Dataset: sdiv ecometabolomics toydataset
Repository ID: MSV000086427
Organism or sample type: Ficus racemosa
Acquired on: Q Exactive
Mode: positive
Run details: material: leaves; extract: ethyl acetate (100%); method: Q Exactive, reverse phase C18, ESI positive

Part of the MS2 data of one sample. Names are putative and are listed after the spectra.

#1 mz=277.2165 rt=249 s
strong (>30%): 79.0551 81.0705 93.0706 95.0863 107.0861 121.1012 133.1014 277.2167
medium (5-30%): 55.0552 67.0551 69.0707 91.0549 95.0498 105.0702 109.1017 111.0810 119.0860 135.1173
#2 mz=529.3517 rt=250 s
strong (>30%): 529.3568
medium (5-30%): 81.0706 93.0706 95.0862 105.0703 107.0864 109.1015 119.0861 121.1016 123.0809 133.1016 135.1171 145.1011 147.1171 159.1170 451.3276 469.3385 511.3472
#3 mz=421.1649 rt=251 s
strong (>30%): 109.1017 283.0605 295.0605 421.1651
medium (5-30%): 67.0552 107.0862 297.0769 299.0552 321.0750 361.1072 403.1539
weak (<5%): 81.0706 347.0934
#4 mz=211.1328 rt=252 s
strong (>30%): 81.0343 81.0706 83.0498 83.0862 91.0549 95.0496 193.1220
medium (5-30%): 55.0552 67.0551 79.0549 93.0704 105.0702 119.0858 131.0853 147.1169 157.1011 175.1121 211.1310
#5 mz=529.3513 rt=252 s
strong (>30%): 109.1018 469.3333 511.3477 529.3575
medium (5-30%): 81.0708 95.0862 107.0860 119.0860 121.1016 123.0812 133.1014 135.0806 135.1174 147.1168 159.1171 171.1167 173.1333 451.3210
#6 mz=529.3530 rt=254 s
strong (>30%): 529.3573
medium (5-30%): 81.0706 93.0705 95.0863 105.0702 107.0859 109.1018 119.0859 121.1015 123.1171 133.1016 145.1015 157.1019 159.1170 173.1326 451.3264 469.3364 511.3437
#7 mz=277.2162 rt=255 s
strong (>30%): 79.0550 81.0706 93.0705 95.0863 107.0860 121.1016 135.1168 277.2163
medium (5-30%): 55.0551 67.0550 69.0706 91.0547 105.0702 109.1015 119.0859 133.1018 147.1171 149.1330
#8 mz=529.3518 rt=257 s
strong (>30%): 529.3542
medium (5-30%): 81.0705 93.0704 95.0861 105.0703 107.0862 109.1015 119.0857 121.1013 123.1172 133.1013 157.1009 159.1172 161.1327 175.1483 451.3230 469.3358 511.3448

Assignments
1 (277.2165): Composition C18H29O2+; not identified further. Confidence 1.00.
Peak formulas, by exact mass: 55.0552: C4H7+; 67.0551: C5H7+; 69.0707: C5H9+; 79.0551: C6H7+; 81.0705: C6H9+; 91.0549: C7H7+; 93.0706: C7H9+; 95.0498: C6H7O+; 95.0863: C7H11+; 105.0702: C8H9+; 107.0861: C8H11+; 109.1017: C8H13+; 111.0810: C7H11O+; 119.0860: C9H11+; 135.1173: C10H15+; 277.2167: precursor
2 (529.3517): Composition C32H49O6+; not identified further. Confidence 1.00.
Peak formulas, by exact mass: 81.0706: C6H9+; 93.0706: C7H9+; 95.0862: C7H11+; 105.0703: C8H9+; 107.0864: C8H11+; 109.1015: C8H13+; 119.0861: C9H11+; 123.0809: C8H11O+; 135.1171: C10H15+; 145.1011: C11H13+; 147.1171: C11H15+; 159.1170: C12H15+; 529.3568: precursor
3 (421.1649): Composition C25H25O6+; not identified further. Confidence 0.99.
Peak formulas, by exact mass: 67.0552: C5H7+; 81.0706: C6H9+; 107.0862: C8H11+; 109.1017: C8H13+; 283.0605: C16H11O5+; 295.0605: C17H11O5+; 297.0769: C17H13O5+; 421.1651: precursor
4 (211.1328): Composition C12H19O3+; not identified further. Confidence 1.00.
Structure candidates for C12H18O3 [M+H]+, most likely first: 0.29 2-furan-octanoic acid, O=C(O)CCCCCCCc1ccco1; 0.71 something else
Peak formulas, by exact mass: 55.0552: C4H7+; 67.0551: C5H7+; 79.0549: C6H7+; 81.0343: C5H5O+; 81.0706: C6H9+; 83.0498: C5H7O+; 83.0862: C6H11+; 91.0549: C7H7+; 93.0704: C7H9+; 95.0496: C6H7O+; 105.0702: C8H9+; 119.0858: C9H11+ (C3H8O3 lost); 131.0853: C10H11+ (C2H8O3 lost); 147.1169: C11H15+ (CH2O2 + H2O lost); 157.1011: C12H13+ (3 H2O lost); 175.1121: C12H15O+ (2 H2O lost)
5 (529.3513): Composition C32H49O6+; not identified further.
Peak formulas, by exact mass: 81.0708: C6H9+; 95.0862: C7H11+; 107.0860: C8H11+; 109.1018: C8H13+; 119.0860: C9H11+; 123.0812: C8H11O+; 135.0806: C9H11O+; 135.1174: C10H15+; 147.1168: C11H15+; 159.1171: C12H15+; 171.1167: C13H15+; 173.1333: C13H17+; 469.3333: C30H45O4+ (C2H4O2 lost); 529.3575: precursor
6 (529.3530): Composition C32H49O6+; not identified further.
Peak formulas, by exact mass: 81.0706: C6H9+; 93.0705: C7H9+; 95.0863: C7H11+; 105.0702: C8H9+; 107.0859: C8H11+; 109.1018: C8H13+; 119.0859: C9H11+; 123.1171: C9H15+; 145.1015: C11H13+; 157.1019: C12H13+; 159.1170: C12H15+; 173.1326: C13H17+; 511.3437: C32H47O5+ (H2O lost); 529.3573: precursor
7 (277.2162): Composition C18H29O2+; not identified further. Likely class: Fatty Acyls. Confidence 1.00.
Peak formulas, by exact mass: 55.0551: C4H7+; 67.0550: C5H7+; 69.0706: C5H9+; 79.0550: C6H7+; 81.0706: C6H9+; 91.0547: C7H7+; 93.0705: C7H9+; 95.0863: C7H11+; 105.0702: C8H9+; 107.0860: C8H11+; 109.1015: C8H13+; 119.0859: C9H11+; 135.1168: C10H15+; 147.1171: C11H15+; 149.1330: C11H17+; 277.2163: precursor
8 (529.3518): Composition C32H49O6+; not identified further. Confidence 1.00.
Peak formulas, by exact mass: 81.0705: C6H9+; 93.0704: C7H9+; 95.0861: C7H11+; 105.0703: C8H9+; 107.0862: C8H11+; 109.1015: C8H13+; 119.0857: C9H11+; 123.1172: C9H15+; 157.1009: C12H13+; 159.1172: C12H15+; 161.1327: C12H17+; 175.1483: C13H19+; 451.3230: C30H43O3+ (C2H6O3 lost); 511.3448: C32H47O5+ (H2O lost); 529.3542: precursor
